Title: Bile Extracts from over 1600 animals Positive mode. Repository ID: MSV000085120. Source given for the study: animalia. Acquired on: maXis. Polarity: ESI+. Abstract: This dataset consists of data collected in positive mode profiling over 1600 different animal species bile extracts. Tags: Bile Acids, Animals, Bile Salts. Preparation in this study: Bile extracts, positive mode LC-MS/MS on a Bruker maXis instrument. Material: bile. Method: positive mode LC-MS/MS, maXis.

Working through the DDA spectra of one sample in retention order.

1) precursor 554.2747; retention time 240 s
strong (>30%): 148.0016 411.2506 429.2596 [C24H38NaO5+ (C2H7NO3S lost)] 447.2704
medium (5-30%): 126.0221 [C2H8NO3S+] 227.1455 230.0467 335.2346 336.2388 353.2500 375.2219 393.2337 412.2535 430.2626 448.2753 460.2501 482.2339 483.2320 500.2413 501.2533 516.2138 518.2208 518.2567 534.2253 536.2689 [C26H43NNaO7S+ (H2O lost)] 537.2488 [C26H42NaO8S+ (NH3 lost)] 552.2363 554.2768 [precursor]
Assignment: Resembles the [M+Na]+ spectrum of a known compound (CC(CCC(=O)NCCS(=O)(=O)O)C1C(O)CC2C3C(O)CC4CC(O)CCC4(C)C3CCC21C, m/z 538.2809); the precursor differs by +O. That gives C26H45NO8S ([M+Na]+). The formula is firmer than the structure.

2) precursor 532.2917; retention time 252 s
strong (>30%): 208.0631 [C7H14NO4S+] 337.2511 [C24H33O+ (C2H13NO7S lost)] 462.2655 500.2130 518.2255
medium (5-30%): 126.0194 [C5H4NO3+] 159.1142 199.1458 209.0643 209.1319 [C16H17+] 213.1625 [C16H21+] 227.1465 [C13H23OS+] 255.2110 [C19H27+] 319.2372 335.2340 [C24H31O+ (C2H15NO7S lost)] 338.2507 463.2700 501.2171 519.2213
weak (<5%): 157.0980 185.1251 222.0793 [C8H16NO4S+] 225.1626 [C17H21+] 227.1785 [C17H23+] 253.1882 255.1715 [C18H23O+] 262.1117 [C11H20NO4S+] 460.2553
Assignment: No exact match. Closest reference: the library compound, CC(CCC(=O)NCCS(=O)(=O)O)C1C(O)CC2C3C(O)CC4CC(O)CCC4(C)C3CCC21C ([M+H]+ 516.2990), shifted by +15.9949 (+O). Formula C26H45NO8S, [M+H]+. Likely change: an extra oxygen (hydroxylated or oxidized form). The formula is firmer than the structure.

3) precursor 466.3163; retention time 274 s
strong (>30%): 158.0793 199.1438 209.1335 [C16H17+] 213.1658 227.1389 227.1786 [C17H23+] 319.2409 [C24H31+ (C2H13NO6 lost)] 337.2508 [C24H33O+ (C2H11NO5 lost)] 412.2849 [C26H38NO3+ (3 H2O lost)]
medium (5-30%): 107.0841 [C8H11+] 145.0972 161.1336 [C12H17+] 171.1132 175.1144 185.1311 [C14H17+] 187.1077 201.1581 214.1661 225.1690 227.1082 [C15H15O2+] 229.1571 [C16H21O+] 239.1791 [C18H23+] 241.1607 255.2093 [C19H27+] 293.2251 320.2504 338.2540 413.2925
Assignment: Ion formula C26H44NO6+; adduct and structure open. Class: Steroids and steroid derivatives.

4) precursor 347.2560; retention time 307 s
strong (>30%): 161.1307 [C12H17+ (C10H18O3 lost)] 173.1303 255.2092 [C19H27+ (C3H8O3 lost)]
medium (5-30%): 105.0679 107.0834 109.0995 [C8H13+] 119.0841 [C9H11+] 121.0990 131.0845 [C10H11+] 133.0997 [C10H13+] 135.1142 145.1010 [C11H13+] 147.1163 [C11H15+] 149.1306 159.1162 [C12H15+ (C10H20O3 lost)] 163.1472 [C12H19+ (C10H16O3 lost)] 167.1056 [C10H15O2+ (C12H20O lost)] 175.1474 [C13H19+ (C9H16O3 lost)] 187.1468 [C14H19+ (C8H16O3 lost)] 199.1456 201.1630 [C15H21+ (C7H14O3 lost)] 219.1386 [C14H19O2+ (C8H16O lost)] 247.1667 [C16H23O2+ (C6H12O lost)] 256.2120 283.2437 [C21H31+ (CH2O2 + H2O lost)] 293.2254 [C22H29+ (3 H2O lost)] 311.2370 [C22H31O+ (2 H2O lost)] 329.2484 [C22H33O2+ (H2O lost)]
Assignment: Ion formula C22H35O3+; adduct and structure open. Class: Steroids and steroid derivatives.
